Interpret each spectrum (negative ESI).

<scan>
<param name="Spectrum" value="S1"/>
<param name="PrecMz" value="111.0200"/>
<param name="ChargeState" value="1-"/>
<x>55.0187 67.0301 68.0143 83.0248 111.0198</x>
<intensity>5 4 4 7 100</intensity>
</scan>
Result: Ion C4H3N2O2-, likely [M-H]- of C4H4N2O2; structure open. (p = 0.98). It comes off at 435 s. Energy setting: 35.
Structure candidates for C4H4N2O2 [M-H]-, most likely first: Uracil, O=c1cc[nH]c(=O)[nH]1 0.30; none of these 0.70

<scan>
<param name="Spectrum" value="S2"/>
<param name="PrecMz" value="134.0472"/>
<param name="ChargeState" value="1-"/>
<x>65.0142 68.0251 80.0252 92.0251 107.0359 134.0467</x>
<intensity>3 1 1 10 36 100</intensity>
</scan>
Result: Level 2: Adenine | C5H5N5 | [M-H]- | Nc1ncnc2[nH]cnc12. Class: Organoheterocyclic compounds / Imidazopyrimidines. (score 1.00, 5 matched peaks). It comes off at 434 s. Energy setting: 35.

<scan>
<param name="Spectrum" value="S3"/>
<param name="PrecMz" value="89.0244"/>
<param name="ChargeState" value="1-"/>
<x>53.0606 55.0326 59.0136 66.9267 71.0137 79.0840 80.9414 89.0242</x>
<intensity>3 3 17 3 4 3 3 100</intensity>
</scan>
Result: Ion C3H5O3-, likely [M-H]- of C3H6O3; structure open. Class: Organooxygen compounds. (p = 0.99). It comes off at 429 s. Energy setting: 35.
Structure candidates for C3H6O3 [M-H]-, most likely first: 3-hydroxypropionic acid, O=C(O)CCO 0.30; 2-methyloxirane-2,3-diol, CC1(O)OC1O 0.09; Dihydroxyacetone, O=C(CO)CO 0.06; 2,2-dihydroxypropanal, CC(O)(O)C=O 0.05; none of these 0.50

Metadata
Species: Homo sapiens
Mass spectrometer: Thermo Orbitrap Fusion Lumos Tribrid
Run details: clinical group: leukemia; method: HILIC negative mode; material: pre-infusion CD19 CAR-T cells; outcome: Short term responders; sample source: CAR-T cells
Data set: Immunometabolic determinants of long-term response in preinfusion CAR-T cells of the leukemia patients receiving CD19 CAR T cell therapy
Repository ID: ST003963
